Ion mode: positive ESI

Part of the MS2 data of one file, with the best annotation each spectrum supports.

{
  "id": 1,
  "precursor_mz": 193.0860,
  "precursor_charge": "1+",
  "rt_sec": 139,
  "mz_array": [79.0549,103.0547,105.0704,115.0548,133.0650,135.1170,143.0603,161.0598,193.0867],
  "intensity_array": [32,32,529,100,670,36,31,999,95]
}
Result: Ion formula C11H13O3+; adduct and structure open. Class: Phenols. Estimated probability 1.00.
Assigned peaks: 105.0704 C8H9+ (C3H4O3 lost) | 115.0548 C9H7+ (C2H6O3 lost) | 133.0650 C9H9O+ (C2H4O2 lost) | 161.0598 C10H9O2+ (CH4O lost) | 193.0867 C11H13O3+ (precursor)

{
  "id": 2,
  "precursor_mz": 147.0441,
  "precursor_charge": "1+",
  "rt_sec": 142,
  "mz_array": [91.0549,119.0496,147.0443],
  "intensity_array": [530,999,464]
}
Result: Ion formula C9H7O2+; adduct and structure open. Estimated probability 0.99.
Assigned peaks: 91.0549 C7H7+ (C2O2 lost) | 119.0496 C8H7O+ (CO lost) | 147.0443 C9H7O2+ (precursor)

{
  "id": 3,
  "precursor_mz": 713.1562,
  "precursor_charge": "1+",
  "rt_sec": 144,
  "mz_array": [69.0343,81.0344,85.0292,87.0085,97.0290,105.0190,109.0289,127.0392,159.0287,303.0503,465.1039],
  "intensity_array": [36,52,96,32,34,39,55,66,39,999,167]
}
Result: Likely formula C30H32O20 ([M+H]+, ion C30H33O20+). Class: Flavonoids. Estimated probability 0.99.
Ranked candidates for C30H32O20 [M+H]+: 0.13 O=C(O)CC(=O)OCC1OC(Oc2c(-c3ccc(OC4OC(CO)C(O)C(O)C4O)c(O)c3)oc3cc(O)cc(O)c3c2=O)C(O)C(O)C1O | 0.11 O=C(O)CC(=O)OCC1OC(OCC2OC(Oc3c(-c4ccc(O)c(O)c4)oc4cc(O)cc(O)c4c3=O)C(O)C(O)C2O)C(O)C(O)C1O (in silico) | 0.03 O=C(O)CC(=O)OCC1OC(Oc2c(-c3ccc(O)c(OC4OC(CO)C(O)C(O)C4O)c3)oc3cc(O)cc(O)c3c2=O)C(O)C(O)C1O (in silico) | 0.73 none of these
Assigned peaks: 81.0344 C5H5O+ | 85.0292 C4H5O2+ | 109.0289 C6H5O2+ | 127.0392 C6H7O3+ | 303.0503 C15H11O7+ | 465.1039 C21H21O12+

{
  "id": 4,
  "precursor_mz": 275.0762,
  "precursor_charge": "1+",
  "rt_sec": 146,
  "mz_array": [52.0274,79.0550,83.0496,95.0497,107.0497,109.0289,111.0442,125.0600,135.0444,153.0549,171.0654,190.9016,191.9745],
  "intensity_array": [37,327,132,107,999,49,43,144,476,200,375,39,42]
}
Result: Ion formula C11H15O8+; adduct and structure open. Estimated probability 0.90.
Assigned peaks: 79.0550 C6H7+ | 83.0496 C5H7O+ | 95.0497 C6H7O+ | 107.0497 C7H7O+ | 109.0289 C6H5O2+ | 111.0442 C6H7O2+ | 125.0600 C7H9O2+ | 135.0444 C8H7O2+ | 153.0549 C8H9O3+ | 171.0654 C8H11O4+

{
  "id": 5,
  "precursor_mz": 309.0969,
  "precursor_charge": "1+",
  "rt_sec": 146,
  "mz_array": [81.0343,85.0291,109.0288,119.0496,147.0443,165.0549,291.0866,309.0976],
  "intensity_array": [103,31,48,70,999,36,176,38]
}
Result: Ion formula C15H17O7+; adduct and structure open. Estimated probability 1.00.
Assigned peaks: 81.0343 C5H5O+ | 109.0288 C6H5O2+ | 119.0496 C8H7O+ | 147.0443 C9H7O2+ | 291.0866 C15H15O6+ (H2O lost) | 309.0976 C15H17O7+ (precursor)

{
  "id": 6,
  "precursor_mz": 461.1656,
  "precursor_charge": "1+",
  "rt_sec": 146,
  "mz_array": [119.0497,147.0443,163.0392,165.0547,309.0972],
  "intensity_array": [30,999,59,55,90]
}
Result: Likely formula C20H28O12 ([M+H]+, ion C20H29O12+). Estimated probability 0.99.
Ranked candidates for C20H28O12 [M+H]+: 0.21 O=C(C=Cc1ccc(O)cc1)OCC1OC(OCC(O)C(O)C(O)CO)C(O)C(O)C1O (in silico) | 0.79 none of these
Assigned peaks: 147.0443 C9H7O2+ | 163.0392 C9H7O3+ | 165.0547 C9H9O3+ | 309.0972 C15H17O7+

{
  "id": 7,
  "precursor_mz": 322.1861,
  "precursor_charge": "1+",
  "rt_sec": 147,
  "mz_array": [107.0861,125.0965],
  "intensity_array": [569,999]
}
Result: Likely formula C14H24O7 ([M+NH4]+, ion C14H28NO7+). Estimated probability 0.98.
Assigned peaks: 107.0861 C8H11+ | 125.0965 C8H13O+

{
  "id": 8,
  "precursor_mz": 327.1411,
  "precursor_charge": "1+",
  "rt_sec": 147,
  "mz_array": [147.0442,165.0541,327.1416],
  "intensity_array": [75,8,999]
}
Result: Likely formula C14H24O7 ([M+Na]+, ion C14H24NaO7+). This ion alone may not settle the call. Estimated probability 0.92.
Assigned peaks: 147.0442 C9H7O2+ | 165.0541 C9H9O3+ | 327.1416 C14H24NaO7+ (precursor)

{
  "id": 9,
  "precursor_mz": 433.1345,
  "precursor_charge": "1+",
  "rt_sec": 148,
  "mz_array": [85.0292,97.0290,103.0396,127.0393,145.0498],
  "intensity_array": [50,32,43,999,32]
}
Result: Likely formula C18H24O12 ([M+H]+, ion C18H25O12+). Estimated probability 0.97.
Ranked candidates for C18H24O12 [M+H]+: 0.30 Licoagroside B, Cc1occc(=O)c1OC1OC(COC(=O)CC(C)(O)CC(=O)O)C(O)C(O)C1O | 0.70 none of these
Assigned peaks: 85.0292 C4H5O2+ | 103.0396 C4H7O3+ | 127.0393 C6H7O3+

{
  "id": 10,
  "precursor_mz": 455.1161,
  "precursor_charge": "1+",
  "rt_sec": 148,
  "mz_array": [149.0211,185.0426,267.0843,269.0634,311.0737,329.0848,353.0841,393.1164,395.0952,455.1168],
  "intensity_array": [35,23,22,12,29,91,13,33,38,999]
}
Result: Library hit: Licoagroside B; C18H24O12; [M+Na]+; Cc1occc(=O)c1OC1OC(COC(=O)CC(C)(O)CC(=O)O)C(O)C(O)C1O. A positional isomer or stereoisomer could give the same spectrum.
Assigned peaks: 149.0211 C6H6NaO3+ | 185.0426 C6H10NaO5+ | 267.0843 C11H16NaO6+ | 269.0634 C10H14NaO7+ | 311.0737 C12H16NaO8+ | 329.0848 C12H18NaO9+ | 393.1164 C17H22NaO9+ (CH2O3 lost) | 395.0952 C16H20NaO10+ (C2H4O2 lost) | 455.1168 C18H24NaO12+ (precursor)

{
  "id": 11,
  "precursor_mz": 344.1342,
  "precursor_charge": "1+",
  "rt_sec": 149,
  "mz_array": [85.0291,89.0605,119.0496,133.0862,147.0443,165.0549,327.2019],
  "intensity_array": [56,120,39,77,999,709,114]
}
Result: Likely formula C15H18O8 ([M+NH4]+, ion C15H22NO8+). Estimated probability 0.98.
Ranked candidates for C15H18O8 [M+NH4]+: 0.30 O=C(O)C=Cc1ccc(OC2OC(CO)C(O)C(O)C2O)cc1 | 0.08 Coumaroyl Hexoside, O=C(C=Cc1ccc(O)cc1)OC1OC(CO)C(O)C(O)C1O | 0.05 O=C(O)C=Cc1ccccc1OC1OC(CO)C(O)C(O)C1O | 0.57 none of these
Assigned peaks: 85.0291 C4H5O2+ | 89.0605 C4H9O2+ | 133.0862 C6H13O3+ | 147.0443 C9H7O2+ | 165.0549 C9H9O3+

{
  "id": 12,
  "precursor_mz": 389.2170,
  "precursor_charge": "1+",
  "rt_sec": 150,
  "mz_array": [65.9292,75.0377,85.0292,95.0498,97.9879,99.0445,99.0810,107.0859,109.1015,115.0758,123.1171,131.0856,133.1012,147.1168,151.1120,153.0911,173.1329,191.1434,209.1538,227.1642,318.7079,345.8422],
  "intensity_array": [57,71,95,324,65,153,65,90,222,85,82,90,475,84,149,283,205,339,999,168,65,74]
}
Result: Likely formula C19H32O8 ([M+H]+, ion C19H33O8+). Estimated probability 0.91.
Assigned peaks: 85.0292 C4H5O2+ | 95.0498 C6H7O+ | 99.0445 C5H7O2+ | 99.0810 C6H11O+ | 107.0859 C8H11+ | 109.1015 C8H13+ | 115.0758 C6H11O2+ | 123.1171 C9H15+ | 131.0856 C10H11+ | 133.1012 C10H13+ | 147.1168 C11H15+ | 151.1120 C10H15O+ | 153.0911 C9H13O2+ | 173.1329 C13H17+ | 191.1434 C13H19O+ | 209.1538 C13H21O2+ | 227.1642 C13H23O3+

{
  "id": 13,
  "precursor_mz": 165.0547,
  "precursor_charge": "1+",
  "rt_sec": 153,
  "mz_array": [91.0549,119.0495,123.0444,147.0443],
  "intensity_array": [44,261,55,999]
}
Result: Ion formula C9H9O3+; adduct and structure open. Estimated probability 1.00.
Assigned peaks: 91.0549 C7H7+ (C2H2O3 lost) | 119.0495 C8H7O+ (CH2O2 lost) | 123.0444 C7H7O2+ (C2H2O lost) | 147.0443 C9H7O2+ (H2O lost)

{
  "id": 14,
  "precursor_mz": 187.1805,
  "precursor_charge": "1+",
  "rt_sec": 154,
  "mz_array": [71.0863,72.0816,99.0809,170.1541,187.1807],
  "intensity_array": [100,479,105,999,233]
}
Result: Putatively putrescine-C6:0 (C10H22N2O, [M+H]+): CCCCCC(=O)NCCCCN.
Assigned peaks: 71.0863 C5H11+ from *CCCCC | 72.0816 C4H10N+ from *CCCCN | 99.0809 C6H11O+ from *C(=O)CCCCC | 170.1541 C10H20NO+ (NH3 lost) | 187.1807 C10H23N2O+ (precursor)

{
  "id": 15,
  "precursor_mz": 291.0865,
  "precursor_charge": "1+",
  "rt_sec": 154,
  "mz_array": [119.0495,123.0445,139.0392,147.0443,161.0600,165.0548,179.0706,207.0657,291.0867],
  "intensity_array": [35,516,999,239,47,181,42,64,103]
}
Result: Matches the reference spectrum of epicatechin. Formula C15H14O6, ion [M+H]+, structure Oc1cc(O)c2c(c1)OC(c1ccc(O)c(O)c1)C(O)C2. Ambiguous: 3`,4,4`,5,7-Pentahydroxyflavan (Oc1cc(O)c2c(c1)OC(c1ccc(O)c(O)c1)CC2O) fits too.
Assigned peaks: 119.0495 C8H7O+ | 123.0445 C7H7O2+ | 139.0392 C7H7O3+ | 147.0443 C9H7O2+ | 161.0600 C10H9O2+ | 165.0548 C9H9O3+ | 179.0706 C10H11O3+ | 207.0657 C11H11O4+ (C4H4O2 lost) | 291.0867 C15H15O6+ (precursor)

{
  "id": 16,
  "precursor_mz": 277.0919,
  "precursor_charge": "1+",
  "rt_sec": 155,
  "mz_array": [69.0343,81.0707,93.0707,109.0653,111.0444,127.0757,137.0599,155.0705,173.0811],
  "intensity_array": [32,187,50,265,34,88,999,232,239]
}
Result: Likely formula C11H16O8 ([M+H]+, ion C11H17O8+). Estimated probability 0.78.
Assigned peaks: 81.0707 C6H9+ | 93.0707 C7H9+ | 109.0653 C7H9O+ | 127.0757 C7H11O2+ | 137.0599 C8H9O2+ | 155.0705 C8H11O3+ | 173.0811 C8H13O4+

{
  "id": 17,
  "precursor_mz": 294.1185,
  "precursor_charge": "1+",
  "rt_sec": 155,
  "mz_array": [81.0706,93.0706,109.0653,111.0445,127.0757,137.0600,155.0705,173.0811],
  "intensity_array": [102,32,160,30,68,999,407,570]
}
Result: Likely formula C11H16O8 ([M+NH4]+, ion C11H20NO8+). Estimated probability 0.97.
Assigned peaks: 81.0706 C6H9+ | 109.0653 C7H9O+ | 127.0757 C7H11O2+ | 137.0600 C8H9O2+ | 155.0705 C8H11O3+ | 173.0811 C8H13O4+

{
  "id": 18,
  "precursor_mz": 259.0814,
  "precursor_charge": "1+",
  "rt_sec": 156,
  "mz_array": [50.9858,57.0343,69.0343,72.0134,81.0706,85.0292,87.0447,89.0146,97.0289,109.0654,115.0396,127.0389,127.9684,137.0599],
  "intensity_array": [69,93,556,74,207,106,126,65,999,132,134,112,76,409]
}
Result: Ion formula C11H15O7+; adduct and structure open. Estimated probability 0.98.
Assigned peaks: 57.0343 C3H5O+ | 69.0343 C4H5O+ | 81.0706 C6H9+ | 85.0292 C4H5O2+ | 87.0447 C4H7O2+ | 97.0289 C5H5O2+ | 109.0654 C7H9O+ | 115.0396 C5H7O3+ | 127.0389 C6H7O3+ | 137.0599 C8H9O2+
